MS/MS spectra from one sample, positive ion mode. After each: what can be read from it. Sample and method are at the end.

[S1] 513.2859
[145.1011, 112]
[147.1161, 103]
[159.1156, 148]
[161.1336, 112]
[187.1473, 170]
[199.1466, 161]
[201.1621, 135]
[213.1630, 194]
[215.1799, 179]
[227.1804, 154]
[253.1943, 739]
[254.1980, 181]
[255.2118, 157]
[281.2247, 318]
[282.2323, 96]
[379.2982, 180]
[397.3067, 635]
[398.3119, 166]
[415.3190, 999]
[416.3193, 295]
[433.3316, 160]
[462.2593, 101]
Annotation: Composition C27H45O7S+; not identified further. Class: Steroids and steroid derivatives. Confidence 0.99. tR 3.7 min.
Assigned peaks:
- 145.1011 = C11H13+
- 147.1161 = C11H15+
- 159.1156 = C12H15+
- 161.1336 = C12H17+
- 187.1473 = C14H19+
- 199.1466 = C15H19+
- 201.1621 = C15H21+
- 213.1630 = C16H21+
- 215.1799 = C16H23+
- 253.1943 = C19H25+
- 281.2247 = C21H29+
- 415.3190 = C27H43O3+ (loss of H2O4S)
- 433.3316 = C27H45O4+ (loss of SO3)

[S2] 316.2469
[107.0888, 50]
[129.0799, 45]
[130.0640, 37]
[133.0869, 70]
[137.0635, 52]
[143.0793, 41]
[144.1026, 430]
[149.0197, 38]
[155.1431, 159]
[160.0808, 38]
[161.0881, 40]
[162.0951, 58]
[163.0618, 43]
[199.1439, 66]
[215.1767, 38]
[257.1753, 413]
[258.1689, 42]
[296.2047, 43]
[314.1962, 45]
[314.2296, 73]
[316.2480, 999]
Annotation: Composition C17H34NO4+; not identified further. Confidence 0.97. tR 4.6 min.
Assigned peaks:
- 130.0640 = C9H8N+
- 144.1026 = C7H14NO2+
- 155.1431 = C10H19O+
- 257.1753 = C14H25O4+ (loss of C3H9N)
- 258.1689 = C13H24NO4+ (loss of C4H10)
- 316.2480 = C17H34NO4+ (precursor)

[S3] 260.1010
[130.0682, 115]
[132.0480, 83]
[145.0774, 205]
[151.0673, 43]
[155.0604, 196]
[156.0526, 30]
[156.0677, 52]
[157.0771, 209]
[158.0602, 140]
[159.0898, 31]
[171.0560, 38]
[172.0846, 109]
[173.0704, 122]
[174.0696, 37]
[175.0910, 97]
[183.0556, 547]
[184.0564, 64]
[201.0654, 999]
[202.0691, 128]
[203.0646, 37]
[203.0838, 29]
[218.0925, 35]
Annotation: Ion C13H14N3O3+, likely [M+H]+ of C13H13N3O3; structure open. Confidence 0.96. tR 2.4 min.
Candidates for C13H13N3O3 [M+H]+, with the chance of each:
- 2-acetamido-3-quinoxalin-2-ylpropanoic acid, CC(=O)NC(Cc1cnc2ccccc2n1)C(=O)O 9%
- CC(=O)NC(Cc1ncnc2ccccc12)C(=O)O (in silico) 4%
- not listed 87%
Assigned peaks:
- 155.0604 = C10H7N2+
- 157.0771 = C10H9N2+
- 158.0602 = C10H8NO+
- 173.0704 = C10H9N2O+ (loss of C3H5NO2)
- 183.0556 = C11H7N2O+ (loss of C2H7NO2)
- 201.0654 = C11H9N2O2+ (loss of C2H5NO)

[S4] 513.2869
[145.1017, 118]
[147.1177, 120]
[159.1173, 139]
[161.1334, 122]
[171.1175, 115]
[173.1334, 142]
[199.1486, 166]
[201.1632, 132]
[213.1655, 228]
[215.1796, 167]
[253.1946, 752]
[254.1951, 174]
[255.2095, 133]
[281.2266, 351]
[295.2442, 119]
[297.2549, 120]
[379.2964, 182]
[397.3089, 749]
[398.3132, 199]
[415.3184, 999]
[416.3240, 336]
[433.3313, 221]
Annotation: Composition C27H45O7S+; not identified further. Confidence 0.99. tR 4.2 min.
Assigned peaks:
- 145.1017 = C11H13+
- 147.1177 = C11H15+
- 159.1173 = C12H15+
- 161.1334 = C12H17+
- 171.1175 = C13H15+
- 173.1334 = C13H17+
- 199.1486 = C15H19+
- 201.1632 = C15H21+
- 215.1796 = C16H23+
- 253.1946 = C19H25+
- 255.2095 = C19H27+
- 297.2549 = C22H33+
- 397.3089 = C24H45O2S+
- 415.3184 = C27H43O3+ (loss of H2O4S)
- 433.3313 = C27H45O4+ (loss of SO3)

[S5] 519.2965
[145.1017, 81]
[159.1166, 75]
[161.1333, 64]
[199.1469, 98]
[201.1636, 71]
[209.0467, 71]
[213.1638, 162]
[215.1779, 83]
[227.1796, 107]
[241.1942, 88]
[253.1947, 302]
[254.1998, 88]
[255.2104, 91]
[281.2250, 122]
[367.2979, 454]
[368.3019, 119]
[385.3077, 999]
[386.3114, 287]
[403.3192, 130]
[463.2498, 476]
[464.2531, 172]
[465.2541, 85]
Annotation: C26H46O8S, [M+H]+: C12CC(O)CCC1(C)C1CC(O)C3(C)C(C(C)CCC(CCO)OS(=O)(=O)O)CCC3C1C(O)C2 or an isomer (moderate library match). (Lipids and lipid-like molecules / Steroids and steroid derivatives). tR 4.4 min.
Assigned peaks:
- 145.1017 = C11H13+
- 159.1166 = C12H15+
- 161.1333 = C12H17+
- 199.1469 = C15H19+
- 201.1636 = C15H21+
- 213.1638 = C16H21+
- 215.1779 = C16H23+
- 227.1796 = C17H23+
- 241.1942 = C18H25+
- 253.1947 = C19H25+
- 255.2104 = C19H27+
- 281.2250 = C21H29+

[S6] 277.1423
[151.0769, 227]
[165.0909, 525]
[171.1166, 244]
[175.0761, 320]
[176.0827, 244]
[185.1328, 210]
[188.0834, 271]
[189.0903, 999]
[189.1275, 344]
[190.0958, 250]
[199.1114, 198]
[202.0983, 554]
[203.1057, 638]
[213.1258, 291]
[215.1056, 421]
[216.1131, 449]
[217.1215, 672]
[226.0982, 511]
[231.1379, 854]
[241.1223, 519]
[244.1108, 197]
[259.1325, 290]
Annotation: Composition C16H21O4+; not identified further. Confidence 1.00. tR 5.0 min.
Candidates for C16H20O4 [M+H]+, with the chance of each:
- CC(=CCC1=C(C)C(=O)C(C)=C(C)C1=O)CCC(=O)O 15%
- CC1=C(C)C(=O)C(CCC2(C)CCC(=O)O2)=C(C)C1=O 9%
- C=CCC1=C(C)C(=O)C(C(C)(C)CC(=O)O)=C(C)C1=O 4%
- not listed 72%
Assigned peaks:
- 165.0909 = C10H13O2+
- 171.1166 = C13H15+
- 175.0761 = C11H11O2+
- 185.1328 = C14H17+ (loss of C2H4O4)
- 189.0903 = C12H13O2+ (loss of C4H8O2)
- 189.1275 = C13H17O+ (loss of C3H4O3)
- 199.1114 = C14H15O+ (loss of C2H6O3)
- 203.1057 = C13H15O2+ (loss of C3H6O2)
- 213.1258 = C15H17O+ (loss of CH2O2 + H2O)
- 215.1056 = C14H15O2+ (loss of C2H6O2)
- 217.1215 = C14H17O2+ (loss of C2H4O2)
- 231.1379 = C15H19O2+ (loss of CH2O2)
- 241.1223 = C16H17O2+ (loss of 2 H2O)
- 259.1325 = C16H19O3+ (loss of H2O)

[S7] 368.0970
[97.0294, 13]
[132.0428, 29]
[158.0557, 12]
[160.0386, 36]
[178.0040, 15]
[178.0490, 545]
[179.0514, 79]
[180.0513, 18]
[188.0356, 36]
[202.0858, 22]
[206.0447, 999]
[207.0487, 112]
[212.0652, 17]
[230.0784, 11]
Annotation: Ion C16H18NO9+, likely [M+H]+ of C16H17NO9; structure open. Confidence 0.98. tR 0.8 min.
Candidates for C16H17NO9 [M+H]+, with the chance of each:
- Xanthurenate-8-O-glucoside, O=C(O)c1cc(O)c2cccc(OC3OC(CO)C(O)C(O)C3O)c2n1 19%
- O=C(O)c1cc(OC2OC(CO)C(O)C(O)C2O)c2cccc(O)c2n1 3%
- not listed 78%
Assigned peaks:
- 178.0490 = C9H8NO3+
- 206.0447 = C10H8NO4+

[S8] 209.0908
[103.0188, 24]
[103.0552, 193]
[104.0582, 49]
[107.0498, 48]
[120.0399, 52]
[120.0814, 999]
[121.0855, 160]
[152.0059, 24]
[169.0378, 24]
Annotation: Ion C10H13N2O3+, likely [M+H]+ of C10H12N2O3; structure open. Class: Carboxylic acids and derivatives. Confidence 0.97. tR 2.4 min.
Candidates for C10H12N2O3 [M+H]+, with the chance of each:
- N-carbamoylphenylalanine, NC(=O)NC(Cc1ccccc1)C(=O)O 46%
- not listed 54%
Assigned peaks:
- 103.0552 = C8H7+
- 107.0498 = C7H7O+
- 120.0814 = C8H10N+ (loss of C2H3NO3)

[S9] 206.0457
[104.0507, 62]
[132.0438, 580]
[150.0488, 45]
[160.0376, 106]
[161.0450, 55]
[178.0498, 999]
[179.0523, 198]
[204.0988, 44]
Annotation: Neutral formula C10H7NO4 ([M+H]+); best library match xanthurenic acid, SMILES O=C(O)c1cc(=O)c2cccc(O)c2[nH]1. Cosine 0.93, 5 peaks. tR 1.1 min.
Assigned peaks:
- 104.0507 = C7H6N+
- 132.0438 = C8H6NO+ (loss of C2H2O3)
- 160.0376 = C9H6NO2+ (loss of CH2O2)
- 178.0498 = C9H8NO3+ (loss of CO)

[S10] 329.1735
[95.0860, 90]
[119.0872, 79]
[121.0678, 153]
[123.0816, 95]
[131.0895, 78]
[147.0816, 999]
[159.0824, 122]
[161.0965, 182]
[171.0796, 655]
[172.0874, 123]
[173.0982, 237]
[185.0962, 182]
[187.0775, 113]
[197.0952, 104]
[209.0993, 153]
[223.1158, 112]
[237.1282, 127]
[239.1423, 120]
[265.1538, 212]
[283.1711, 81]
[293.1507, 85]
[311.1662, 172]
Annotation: Composition C20H25O4+; not identified further. Confidence 0.99. tR 4.4 min.
Assigned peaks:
- 95.0860 = C7H11+
- 123.0816 = C8H11O+
- 147.0816 = C10H11O+
- 161.0965 = C11H13O+
- 171.0796 = C12H11O+
- 185.0962 = C13H13O+
- 197.0952 = C14H13O+
- 237.1282 = C17H17O+ (loss of C3H8O3)
- 239.1423 = C17H19O+ (loss of C3H6O3)
- 283.1711 = C19H23O2+ (loss of CH2O2)
- 293.1507 = C20H21O2+ (loss of 2 H2O)
- 311.1662 = C20H23O3+ (loss of H2O)

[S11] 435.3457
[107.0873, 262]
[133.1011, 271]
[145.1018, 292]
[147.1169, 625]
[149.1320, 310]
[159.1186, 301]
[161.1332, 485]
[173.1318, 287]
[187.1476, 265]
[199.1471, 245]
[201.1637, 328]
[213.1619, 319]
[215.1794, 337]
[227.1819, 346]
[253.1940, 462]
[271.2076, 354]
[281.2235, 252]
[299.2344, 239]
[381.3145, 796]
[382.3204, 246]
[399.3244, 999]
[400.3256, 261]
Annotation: Composition C27H47O4+; not identified further. Class: Steroids and steroid derivatives. Confidence 1.00. tR 4.5 min.
Assigned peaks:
- 133.1011 = C10H13+
- 145.1018 = C11H13+
- 147.1169 = C11H15+
- 149.1320 = C11H17+
- 161.1332 = C12H17+
- 173.1318 = C13H17+
- 187.1476 = C14H19+
- 199.1471 = C15H19+
- 201.1637 = C15H21+
- 213.1619 = C16H21+
- 215.1794 = C16H23+
- 381.3145 = C27H41O+ (loss of 3 H2O)
- 399.3244 = C27H43O2+ (loss of 2 H2O)

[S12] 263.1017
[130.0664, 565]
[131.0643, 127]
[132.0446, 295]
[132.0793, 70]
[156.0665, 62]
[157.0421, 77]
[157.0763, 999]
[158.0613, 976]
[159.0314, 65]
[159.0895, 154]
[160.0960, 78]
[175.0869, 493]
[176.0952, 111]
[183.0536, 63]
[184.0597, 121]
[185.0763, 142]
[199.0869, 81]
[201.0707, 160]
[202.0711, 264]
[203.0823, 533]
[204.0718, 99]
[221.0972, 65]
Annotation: Ion C13H15N2O4+, likely [M+H]+ of C13H14N2O4; structure open. Confidence 0.93. tR 2.4 min.
Candidates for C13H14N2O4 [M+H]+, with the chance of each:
- CC(=O)N1C(C(=O)O)CC2(O)c3ccccc3NC12 33%
- 2-acetamido-3-(2-oxo-1,3-dihydroindol-3-yl)propanoic acid, CC(=O)NC(CC1C(=O)Nc2ccccc21)C(=O)O 3%
- CC(=O)N1c2ccccc2C2(O)CC(C(=O)O)NC12 (in silico) 3%
- not listed 61%
Assigned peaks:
- 130.0664 = C9H8N+
- 132.0446 = C8H6NO+
- 132.0793 = C9H10N+
- 156.0665 = C7H10NO3+
- 157.0763 = C10H9N2+
- 158.0613 = C10H8NO+
- 175.0869 = C10H11N2O+ (loss of C3H4O3)
- 183.0536 = C11H7N2O+ (loss of C2H8O3)
- 184.0597 = C8H10NO4+ (loss of C5H5N)
- 199.0869 = C12H11N2O+ (loss of CH2O2 + H2O)
- 203.0823 = C11H11N2O2+ (loss of C2H4O2)

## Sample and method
Source given for the study: animalia
MS platform: maXis
Preparation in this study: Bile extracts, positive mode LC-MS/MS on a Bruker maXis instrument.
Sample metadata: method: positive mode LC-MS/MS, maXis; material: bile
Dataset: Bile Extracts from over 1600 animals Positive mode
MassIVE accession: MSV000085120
